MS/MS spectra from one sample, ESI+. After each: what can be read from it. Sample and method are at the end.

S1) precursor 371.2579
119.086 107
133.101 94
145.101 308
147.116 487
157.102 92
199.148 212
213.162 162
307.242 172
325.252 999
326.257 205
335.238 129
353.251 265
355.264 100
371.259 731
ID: Composition C24H35O3+; not identified further. Likely class: Steroids and steroid derivatives. Confidence 1.00. Eluted at 229 s.
Fragment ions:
  m/z 119.086 C9H11+
  m/z 133.101 C10H13+
  m/z 145.101 C11H13+
  m/z 147.116 C11H15+
  m/z 157.102 C12H13+
  m/z 199.148 C15H19+
  m/z 213.162 C16H21+
  m/z 307.242 C23H31+ (CH2O2 + H2O lost)
  m/z 325.252 C23H33O+ (CH2O2 lost)
  m/z 335.238 C24H31O+ (2 H2O lost)
  m/z 371.259 C24H35O3+ (precursor)

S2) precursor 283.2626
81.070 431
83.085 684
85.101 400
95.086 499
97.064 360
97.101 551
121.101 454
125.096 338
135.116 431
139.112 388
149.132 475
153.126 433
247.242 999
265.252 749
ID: Composition C18H35O2+; not identified further. Confidence 1.00. Eluted at 314 s.
Fragment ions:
  m/z 81.070 C6H9+
  m/z 83.085 C6H11+
  m/z 85.101 C6H13+
  m/z 95.086 C7H11+
  m/z 97.064 C6H9O+
  m/z 97.101 C7H13+
  m/z 121.101 C9H13+
  m/z 125.096 C8H13O+
  m/z 135.116 C10H15+
  m/z 139.112 C9H15O+
  m/z 149.132 C11H17+
  m/z 153.126 C10H17O+
  m/z 247.242 C18H31+ (2 H2O lost)
  m/z 265.252 C18H33O+ (H2O lost)

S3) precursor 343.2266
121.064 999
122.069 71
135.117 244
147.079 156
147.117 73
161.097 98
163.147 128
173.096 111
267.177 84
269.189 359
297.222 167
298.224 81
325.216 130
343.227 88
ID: Ion C22H31O3+, likely [M+H]+ of C22H30O3; structure open. Likely class: Steroids and steroid derivatives. Confidence 0.96. Eluted at 232 s.
Fragment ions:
  m/z 121.064 C8H9O+
  m/z 135.117 C10H15+
  m/z 147.079 C10H11O+
  m/z 147.117 C11H15+
  m/z 161.097 C11H13O+
  m/z 163.147 C12H19+
  m/z 173.096 C12H13O+
  m/z 269.189 C19H25O+ (C3H6O2 lost)
  m/z 297.222 C21H29O+ (CH2O2 lost)
  m/z 325.216 C22H29O2+ (H2O lost)
  m/z 343.227 C22H31O3+ (precursor)
Candidates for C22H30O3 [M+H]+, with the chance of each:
  3-oxo-23,24-bisnorchola-1,4-dien-22-oate, CC(C(=O)O)C1CCC2C3CCC4=CC(=O)C=CC4(C)C3CCC12C (34%)
  something else (66%)

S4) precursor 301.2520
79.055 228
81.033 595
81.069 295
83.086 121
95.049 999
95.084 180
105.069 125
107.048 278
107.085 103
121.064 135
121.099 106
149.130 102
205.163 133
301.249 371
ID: Composition C21H33O+; not identified further. Confidence 0.99. Eluted at 349 s.
Fragment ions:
  m/z 79.055 C6H7+
  m/z 81.033 C5H5O+
  m/z 81.069 C6H9+
  m/z 83.086 C6H11+
  m/z 95.049 C6H7O+
  m/z 95.084 C7H11+
  m/z 105.069 C8H9+
  m/z 107.085 C8H11+
  m/z 121.064 C8H9O+
  m/z 301.249 C21H33O+ (precursor)
Candidates, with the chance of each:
  2-[(1E,8Z,11Z)-heptadeca-1,8,11-trienyl]furan, CCCCCC=CCC=CCCCCCC=Cc1ccco1 as [M+H]+ (44%)
  1,4-Epoxy-16-hydroxyheneicos-1,3,12,14-tetraene, CCCCCC(O)C=CC=CCCCCCCCc1ccco1 as [M+H-H2O]+ (9%)
  something else (47%)

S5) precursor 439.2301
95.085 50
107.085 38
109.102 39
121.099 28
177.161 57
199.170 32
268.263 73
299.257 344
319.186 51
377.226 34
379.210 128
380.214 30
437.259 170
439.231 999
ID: Ion C21H36NaO8+, likely [M+Na]+ of C21H36O8; structure open. Confidence 0.97. Eluted at 249 s.
Fragment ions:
  m/z 95.085 C7H11+
  m/z 107.085 C8H11+
  m/z 299.257 C18H35O3+
  m/z 319.186 C17H28NaO4+
  m/z 439.231 C21H36NaO8+ (precursor)

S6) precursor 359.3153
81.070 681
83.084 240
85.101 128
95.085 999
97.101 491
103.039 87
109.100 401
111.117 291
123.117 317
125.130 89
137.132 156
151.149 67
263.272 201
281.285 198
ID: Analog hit: 2,4-dihydroxyheptadecyl acetate | CCCCCCCCCCCCCC(O)CC(O)COC(C)=O | [M+H]+ | delta +28.0313 | +C2H4. 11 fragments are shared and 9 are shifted. That gives C21H42O4 ([M+H]+). Most simply C2H4 more (chain two carbons longer, or two methyls), position undetermined. The scaffold is a hypothesis. Eluted at 384 s.
Fragment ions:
  m/z 81.070 C6H9+
  m/z 83.084 C6H11+
  m/z 95.085 C7H11+
  m/z 97.101 C7H13+
  m/z 103.039 C4H7O3+
  m/z 109.100 C8H13+
  m/z 111.117 C8H15+
  m/z 123.117 C9H15+
  m/z 137.132 C10H17+
  m/z 263.272 C19H35+ (C2H8O4 lost)

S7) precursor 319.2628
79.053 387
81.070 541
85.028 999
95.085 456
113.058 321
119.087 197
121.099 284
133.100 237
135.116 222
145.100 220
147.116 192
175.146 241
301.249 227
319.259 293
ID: Composition C21H35O2+; not identified further. Confidence 1.00. Eluted at 360 s.
Fragment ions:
  m/z 79.053 C6H7+
  m/z 81.070 C6H9+
  m/z 85.028 C4H5O2+
  m/z 95.085 C7H11+
  m/z 133.100 C10H13+
  m/z 135.116 C10H15+
  m/z 145.100 C11H13+
  m/z 147.116 C11H15+
  m/z 319.259 C21H35O2+ (precursor)
Candidates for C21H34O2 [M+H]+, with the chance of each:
  1-Hydroxy-2,5,12,15-heneicosatetraen-4-one, CCCCCC=CCC=CCCCCCC=CC(=O)C=CCO (26%)
  henicosa-12,15,18-triene-2,4-dione, CCC=CCC=CCC=CCCCCCCCC(=O)CC(C)=O (5%)
  something else (69%)

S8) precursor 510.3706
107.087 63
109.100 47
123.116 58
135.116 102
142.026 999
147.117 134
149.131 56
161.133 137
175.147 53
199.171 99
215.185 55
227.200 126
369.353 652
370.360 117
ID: C29H52NO4P, [M+H]+: C12CCC3(C)C(C(C)CCCC(C)C)CCC3C1CC=C1CC(OP(=O)(O)OCCN)CCC12C or an isomer (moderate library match). Eluted at 380 s.
Fragment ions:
  m/z 123.116 C9H15+
  m/z 135.116 C10H15+
  m/z 142.026 C2H9NO4P+
  m/z 147.117 C11H15+
  m/z 175.147 C13H19+
  m/z 369.353 C27H45+

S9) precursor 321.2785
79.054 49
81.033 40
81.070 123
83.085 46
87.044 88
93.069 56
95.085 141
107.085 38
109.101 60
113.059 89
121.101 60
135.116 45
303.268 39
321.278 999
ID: Composition C21H37O2+; not identified further. Confidence 1.00. Eluted at 331 s.
Fragment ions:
  m/z 79.054 C6H7+
  m/z 81.033 C5H5O+
  m/z 81.070 C6H9+
  m/z 83.085 C6H11+
  m/z 87.044 C4H7O2+
  m/z 93.069 C7H9+
  m/z 95.085 C7H11+
  m/z 107.085 C8H11+
  m/z 109.101 C8H13+
  m/z 113.059 C6H9O2+
  m/z 121.101 C9H13+
  m/z 135.116 C10H15+
  m/z 303.268 C21H35O+ (H2O lost)
  m/z 321.278 C21H37O2+ (precursor)

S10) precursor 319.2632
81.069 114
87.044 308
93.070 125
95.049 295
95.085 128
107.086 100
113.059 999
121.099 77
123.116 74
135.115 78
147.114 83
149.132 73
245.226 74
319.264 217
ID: Composition C21H35O2+; not identified further. Confidence 1.00. Eluted at 316 s.
Fragment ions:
  m/z 81.069 C6H9+
  m/z 87.044 C4H7O2+
  m/z 93.070 C7H9+
  m/z 95.049 C6H7O+
  m/z 95.085 C7H11+
  m/z 107.086 C8H11+
  m/z 113.059 C6H9O2+
  m/z 123.116 C9H15+
  m/z 149.132 C11H17+
  m/z 245.226 C18H29+ (C3H6O2 lost)
  m/z 319.264 C21H35O2+ (precursor)

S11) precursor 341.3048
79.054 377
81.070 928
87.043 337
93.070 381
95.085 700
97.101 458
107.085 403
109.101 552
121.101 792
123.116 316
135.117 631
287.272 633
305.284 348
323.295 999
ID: Ion C21H41O3+, likely [M+H]+ of C21H40O3; structure open. Confidence 0.98. Eluted at 322 s.
Fragment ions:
  m/z 79.054 C6H7+
  m/z 81.070 C6H9+
  m/z 87.043 C4H7O2+
  m/z 93.070 C7H9+
  m/z 95.085 C7H11+
  m/z 97.101 C7H13+
  m/z 107.085 C8H11+
  m/z 109.101 C8H13+
  m/z 121.101 C9H13+
  m/z 123.116 C9H15+
  m/z 135.117 C10H15+
  m/z 287.272 C21H35+ (3 H2O lost)
  m/z 305.284 C21H37O+ (2 H2O lost)
  m/z 323.295 C21H39O2+ (H2O lost)
Candidates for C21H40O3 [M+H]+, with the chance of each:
  henicosa-12,15-diene-1,2,4-triol, CCCCCC=CCC=CCCCCCCCC(O)CC(O)CO (27%)
  henicosa-12,15-diene-1,2,3-triol, CCCCCC=CCC=CCCCCCCCCC(O)C(O)CO (5%)
  something else (68%)

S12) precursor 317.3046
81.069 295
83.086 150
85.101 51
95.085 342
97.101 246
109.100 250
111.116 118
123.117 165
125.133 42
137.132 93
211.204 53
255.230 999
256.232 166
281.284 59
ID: Ion C19H41O3+, likely [M+H]+ of C19H40O3; structure open. Likely class: Fatty Acyls. Confidence 0.95. Eluted at 346 s.
Fragment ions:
  m/z 81.069 C6H9+
  m/z 83.086 C6H11+
  m/z 85.101 C6H13+
  m/z 95.085 C7H11+
  m/z 97.101 C7H13+
  m/z 111.116 C8H15+
  m/z 123.117 C9H15+
  m/z 137.132 C10H17+
  m/z 255.230 C16H31O2+ (C3H10O lost)
  m/z 281.284 C19H37O+ (2 H2O lost)

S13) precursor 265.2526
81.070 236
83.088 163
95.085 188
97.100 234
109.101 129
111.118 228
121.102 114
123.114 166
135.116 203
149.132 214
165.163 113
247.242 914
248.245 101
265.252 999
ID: Composition C18H33O+; not identified further. Likely class: Fatty Acyls. Confidence 1.00. Eluted at 316 s.
Fragment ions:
  m/z 81.070 C6H9+
  m/z 95.085 C7H11+
  m/z 97.100 C7H13+
  m/z 109.101 C8H13+
  m/z 135.116 C10H15+
  m/z 149.132 C11H17+
  m/z 165.163 C12H21+
  m/z 247.242 C18H31+ (H2O lost)
  m/z 265.252 C18H33O+ (precursor)

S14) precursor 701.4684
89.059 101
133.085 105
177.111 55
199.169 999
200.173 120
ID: Composition C34H69O14+; not identified further. Likely class: Fatty Acyls. Confidence 0.96. Eluted at 239 s.
Fragment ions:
  m/z 89.059 C4H9O2+
  m/z 133.085 C6H13O3+
  m/z 177.111 C8H17O4+
  m/z 199.169 C12H23O2+

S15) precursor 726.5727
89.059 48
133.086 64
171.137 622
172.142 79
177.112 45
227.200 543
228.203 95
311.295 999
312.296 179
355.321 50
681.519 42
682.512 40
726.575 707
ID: Ion C38H80NO11+, likely [M+NH4]+ of C38H76O11; structure open. Likely class: Fatty Acyls. Confidence 0.97. Eluted at 389 s.
Fragment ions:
  m/z 171.137 C10H19O2+
  m/z 227.200 C14H27O2+
  m/z 311.295 C20H39O2+
  m/z 355.321 C22H43O3+
  m/z 682.512 C35H72NO11+ (C3H8 lost)
  m/z 726.575 C38H80NO11+ (precursor)
Candidates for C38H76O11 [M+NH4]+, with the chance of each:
  CCCCCCCCCCCCCCCCCC(=O)OCCOCCOCCOCCOCCOCCOCCOCCOCCOCC (49%)
  CCCCCCCCCCCCOCCOCCOCCOCCOCCOCCOCCOCCOCCOC(=O)CCCCCCC (10%)
  CCCCCCCCC=CCCCCCCCCOCCOCCOCCOCCOCCOCCOCCOCCOCCOCCO (9%)
  CCCCCCCCCCCC(=O)OCCOCCOCCOCCOCCOCCOCCOCCOCCOCCCCCCCC (3%)
  something else (29%)

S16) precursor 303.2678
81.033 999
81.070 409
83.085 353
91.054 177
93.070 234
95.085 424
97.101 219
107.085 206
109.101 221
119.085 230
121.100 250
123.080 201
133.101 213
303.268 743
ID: Composition C21H35O+; not identified further. Confidence 1.00. Eluted at 365 s.
Fragment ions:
  m/z 81.033 C5H5O+
  m/z 81.070 C6H9+
  m/z 83.085 C6H11+
  m/z 91.054 C7H7+
  m/z 93.070 C7H9+
  m/z 95.085 C7H11+
  m/z 97.101 C7H13+
  m/z 107.085 C8H11+
  m/z 109.101 C8H13+
  m/z 119.085 C9H11+
  m/z 121.100 C9H13+
  m/z 123.080 C8H11O+
  m/z 133.101 C10H13+
  m/z 303.268 C21H35O+ (precursor)
Candidates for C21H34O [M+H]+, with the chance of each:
  2-[(8Z,11Z)-heptadeca-8,11-dienyl]furan, CCCCCC=CCC=CCCCCCCCc1ccco1 (11%)
  something else (89%)

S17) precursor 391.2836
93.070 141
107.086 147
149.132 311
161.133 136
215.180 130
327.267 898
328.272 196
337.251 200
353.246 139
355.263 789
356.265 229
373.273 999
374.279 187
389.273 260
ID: [M+H]+ of C24H38O4. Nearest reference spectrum 12-Ketolithocholic acid, CC(CCC(=O)O)C1CCC2C3CCC4CC(O)CCC4(C)C3CC(=O)C12C; the fit is partial, so an isomer is as likely. Compound class: Lipids and lipid-like molecules > Steroids and steroid derivatives. Eluted at 222 s.
Fragment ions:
  m/z 107.086 C8H11+
  m/z 149.132 C11H17+
  m/z 161.133 C12H17+
  m/z 327.267 C23H35O+ (CH2O2 + H2O lost)
  m/z 337.251 C24H33O+ (3 H2O lost)
  m/z 355.263 C24H35O2+ (2 H2O lost)
  m/z 373.273 C24H37O3+ (H2O lost)

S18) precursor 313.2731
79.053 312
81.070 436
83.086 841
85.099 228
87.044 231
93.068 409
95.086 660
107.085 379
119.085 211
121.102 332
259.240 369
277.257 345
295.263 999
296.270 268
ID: Composition C19H37O3+; not identified further. Confidence 1.00. Eluted at 295 s.
Fragment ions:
  m/z 79.053 C6H7+
  m/z 81.070 C6H9+
  m/z 83.086 C6H11+
  m/z 87.044 C4H7O2+
  m/z 95.086 C7H11+
  m/z 107.085 C8H11+
  m/z 119.085 C9H11+
  m/z 121.102 C9H13+
  m/z 295.263 C19H35O2+ (H2O lost)

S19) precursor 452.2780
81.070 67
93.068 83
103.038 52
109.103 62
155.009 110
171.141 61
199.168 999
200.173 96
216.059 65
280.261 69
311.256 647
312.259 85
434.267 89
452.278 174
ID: LPE 16:1, C21H42NO7P, [M+H]+; lysophosphatidylethanolamine by its class-specific fragments. Eluted at 248 s.
Fragment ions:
  m/z 81.070 C6H9+
  m/z 103.038 C4H7O3+
  m/z 199.168 C12H23O2+
  m/z 311.256 C19H35O3+
  m/z 434.267 C21H41NO6P+ (H2O lost)
  m/z 452.278 C21H43NO7P+ (precursor)

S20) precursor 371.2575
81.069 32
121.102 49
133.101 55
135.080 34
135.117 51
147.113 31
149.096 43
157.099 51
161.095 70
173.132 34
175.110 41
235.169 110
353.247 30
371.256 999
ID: Composition C24H35O3+; not identified further. Confidence 1.00. Eluted at 280 s.
Fragment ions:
  m/z 81.069 C6H9+
  m/z 133.101 C10H13+
  m/z 135.080 C9H11O+
  m/z 135.117 C10H15+
  m/z 149.096 C10H13O+
  m/z 173.132 C13H17+
  m/z 235.169 C15H23O2+
  m/z 353.247 C24H33O2+ (H2O lost)
  m/z 371.256 C24H35O3+ (precursor)

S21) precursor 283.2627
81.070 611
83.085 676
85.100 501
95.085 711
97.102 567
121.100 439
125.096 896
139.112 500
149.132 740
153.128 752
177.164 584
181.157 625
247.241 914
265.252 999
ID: Composition C18H35O2+; not identified further. Confidence 1.00. Eluted at 412 s.
Fragment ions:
  m/z 81.070 C6H9+
  m/z 83.085 C6H11+
  m/z 85.100 C6H13+
  m/z 95.085 C7H11+
  m/z 97.102 C7H13+
  m/z 121.100 C9H13+
  m/z 125.096 C8H13O+
  m/z 139.112 C9H15O+
  m/z 149.132 C11H17+
  m/z 247.241 C18H31+ (2 H2O lost)
  m/z 265.252 C18H33O+ (H2O lost)

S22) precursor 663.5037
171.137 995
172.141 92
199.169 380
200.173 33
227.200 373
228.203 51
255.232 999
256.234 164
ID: Composition C36H71O10+; not identified further. Another ion of the same compound would help confirm this. Confidence 0.96. Eluted at 435 s.
Fragment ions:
  m/z 171.137 C10H19O2+
  m/z 199.169 C12H23O2+
  m/z 227.200 C14H27O2+
  m/z 255.232 C16H31O2+

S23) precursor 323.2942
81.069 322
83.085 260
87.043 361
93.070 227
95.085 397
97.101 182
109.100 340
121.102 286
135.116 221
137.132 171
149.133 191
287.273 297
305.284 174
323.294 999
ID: Composition C21H39O2+; not identified further. Confidence 1.00. Eluted at 323 s.
Fragment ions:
  m/z 81.069 C6H9+
  m/z 83.085 C6H11+
  m/z 87.043 C4H7O2+
  m/z 93.070 C7H9+
  m/z 95.085 C7H11+
  m/z 97.101 C7H13+
  m/z 109.100 C8H13+
  m/z 135.116 C10H15+
  m/z 137.132 C10H17+
  m/z 149.133 C11H17+
  m/z 287.273 C21H35+ (2 H2O lost)
  m/z 305.284 C21H37O+ (H2O lost)
  m/z 323.294 C21H39O2+ (precursor)

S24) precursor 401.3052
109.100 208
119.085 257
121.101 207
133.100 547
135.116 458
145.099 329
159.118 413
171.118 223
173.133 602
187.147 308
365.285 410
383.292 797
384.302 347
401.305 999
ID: Composition C26H41O3+; not identified further. Likely class: Steroids and steroid derivatives. Confidence 0.99. Eluted at 335 s.
Fragment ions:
  m/z 119.085 C9H11+
  m/z 121.101 C9H13+
  m/z 135.116 C10H15+
  m/z 173.133 C13H17+
  m/z 187.147 C14H19+
  m/z 383.292 C26H39O2+ (H2O lost)
  m/z 384.302 C26H40O2+•
  m/z 401.305 C26H41O3+ (precursor)
Candidates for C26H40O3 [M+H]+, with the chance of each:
  CC(=O)C12CCCCC1CC1C3CC(C)C4(O)CC(=O)CCC4(C)C3CCC12C (7%)
  3-hydroxy-24,25,26,27-tetranortirucall-7-ene-23(21)-lactone, CC1(C)C(O)CCC2(C)C3CCC4(C)C(C5COC(=O)C5)CCC4(C)C3=CCC12 (3%)
  something else (90%)

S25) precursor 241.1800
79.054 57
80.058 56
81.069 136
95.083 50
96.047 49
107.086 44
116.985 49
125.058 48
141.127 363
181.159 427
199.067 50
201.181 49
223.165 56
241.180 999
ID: Composition C14H25O3+; not identified further. Confidence 0.95. Eluted at 220 s.
Fragment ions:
  m/z 79.054 C6H7+
  m/z 81.069 C6H9+
  m/z 107.086 C8H11+
  m/z 125.058 C7H9O2+
  m/z 141.127 C9H17O+
  m/z 181.159 C12H21O+ (C2H4O2 lost)
  m/z 241.180 C14H25O3+ (precursor)

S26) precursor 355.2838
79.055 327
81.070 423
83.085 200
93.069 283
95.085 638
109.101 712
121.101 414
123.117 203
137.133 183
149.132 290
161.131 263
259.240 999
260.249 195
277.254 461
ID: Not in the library, but it fragments like Avocadene 1-acetate (C=CCCCCCCCCCCCC(O)CC(O)COC(C)=O) offset by +26.0157 = +C2H2. 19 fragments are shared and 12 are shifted. Formula C21H38O4, [M+H]+. Probably C2H2 more (two carbons and a double bond); the site is not known. The scaffold is a hypothesis. Eluted at 332 s.
Fragment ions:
  m/z 79.055 C6H7+
  m/z 81.070 C6H9+
  m/z 83.085 C6H11+
  m/z 93.069 C7H9+
  m/z 95.085 C7H11+
  m/z 109.101 C8H13+
  m/z 121.101 C9H13+
  m/z 123.117 C9H15+
  m/z 137.133 C10H17+
  m/z 149.132 C11H17+
  m/z 161.131 C12H17+
  m/z 259.240 C19H31+ (C2H8O4 lost)

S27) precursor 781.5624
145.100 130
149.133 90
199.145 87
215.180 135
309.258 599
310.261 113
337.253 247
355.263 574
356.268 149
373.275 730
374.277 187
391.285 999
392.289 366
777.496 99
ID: Composition C48H77O8+; not identified further. Likely class: Steroids and steroid derivatives. Confidence 1.00. Eluted at 226 s.
Fragment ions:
  m/z 145.100 C11H13+
  m/z 149.133 C11H17+
  m/z 215.180 C16H23+
  m/z 309.258 C23H33+
  m/z 337.253 C24H33O+
  m/z 355.263 C24H35O2+
  m/z 373.275 C24H37O3+
  m/z 391.285 C24H39O4+

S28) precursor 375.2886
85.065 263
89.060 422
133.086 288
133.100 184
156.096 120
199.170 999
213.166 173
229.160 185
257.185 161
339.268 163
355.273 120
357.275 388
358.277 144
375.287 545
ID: Composition C24H39O3+; not identified further. Likely class: Steroids and steroid derivatives. Confidence 0.98. Eluted at 238 s.
Fragment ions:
  m/z 85.065 C5H9O+
  m/z 133.100 C10H13+
  m/z 199.170 C12H23O2+
  m/z 339.268 C24H35O+ (2 H2O lost)
  m/z 375.287 C24H39O3+ (precursor)

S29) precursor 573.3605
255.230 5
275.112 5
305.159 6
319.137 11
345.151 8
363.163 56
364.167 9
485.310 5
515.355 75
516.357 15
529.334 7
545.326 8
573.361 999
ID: Ion C28H54NaO10+, likely [M+Na]+ of C28H54O10; structure open. Confidence 0.93. Eluted at 319 s.
Fragment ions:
  m/z 255.230 C16H31O2+
  m/z 275.112 C12H19O7+
  m/z 305.159 C14H25O7+
  m/z 345.151 C14H26NaO8+
  m/z 485.310 C26H45O8+ (C2H9NaO2 lost)
  m/z 545.326 C26H50NaO10+ (C2H4 lost)
  m/z 573.361 C28H54NaO10+ (precursor)
Candidates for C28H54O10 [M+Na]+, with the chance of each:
  CCCCCCCCCCCCCC(=O)OCCOCCOCCOCCOCCOCCOCC(=O)O (in silico) (22%)
  something else (78%)

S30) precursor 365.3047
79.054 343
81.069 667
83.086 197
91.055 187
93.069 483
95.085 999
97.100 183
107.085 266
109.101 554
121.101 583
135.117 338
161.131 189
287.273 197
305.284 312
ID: Composition C23H41O3+; not identified further. Confidence 1.00. Eluted at 361 s.
Fragment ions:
  m/z 79.054 C6H7+
  m/z 81.069 C6H9+
  m/z 83.086 C6H11+
  m/z 93.069 C7H9+
  m/z 95.085 C7H11+
  m/z 97.100 C7H13+
  m/z 107.085 C8H11+
  m/z 109.101 C8H13+
  m/z 121.101 C9H13+
  m/z 135.117 C10H15+
  m/z 287.273 C21H35+ (C2H6O3 lost)
  m/z 305.284 C21H37O+ (C2H4O2 lost)

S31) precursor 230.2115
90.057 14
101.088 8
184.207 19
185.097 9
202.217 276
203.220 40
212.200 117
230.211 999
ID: Ion C13H28NO2+, likely [M+H]+ of C13H27NO2; structure open. Confidence 0.97. Eluted at 233 s.
Fragment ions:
  m/z 184.207 C12H26N+ (CH2O2 lost)
  m/z 202.217 C12H28NO+ (CO lost)
  m/z 212.200 C13H26NO+ (H2O lost)
  m/z 230.211 C13H28NO2+ (precursor)

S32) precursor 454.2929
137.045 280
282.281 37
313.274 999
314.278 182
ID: LPE 16:0, C21H44NO7P, [M+H]+; lysophosphatidylethanolamine by its class-specific fragments. Eluted at 264 s.
Fragment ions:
  m/z 313.274 C19H37O3+

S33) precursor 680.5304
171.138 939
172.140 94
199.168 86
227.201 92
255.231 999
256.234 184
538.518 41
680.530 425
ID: Ion C36H74NO10+, likely [M+NH4]+ of C36H70O10; structure open. Confidence 0.98. Eluted at 435 s.
Fragment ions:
  m/z 171.138 C10H19O2+
  m/z 227.201 C14H27O2+
  m/z 255.231 C16H31O2+
  m/z 538.518 C34H68NO3+
  m/z 680.530 C36H74NO10+ (precursor)
Candidates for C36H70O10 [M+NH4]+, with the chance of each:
  CCCCCCCCCCCCCC(=O)OCCOCCOCCOCCOCCOCCOCCOC(=O)CCCCCCC (in silico) (20%)
  something else (80%)

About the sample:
Organism or sample type: Homo sapiens
Instrument: maXis
Study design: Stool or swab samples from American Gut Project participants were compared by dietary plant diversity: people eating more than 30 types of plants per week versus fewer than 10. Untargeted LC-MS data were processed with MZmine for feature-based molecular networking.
Sample metadata: treatment: diet with fewer than 10 types of plants; method: maXis QTOF LC-MS
Dataset: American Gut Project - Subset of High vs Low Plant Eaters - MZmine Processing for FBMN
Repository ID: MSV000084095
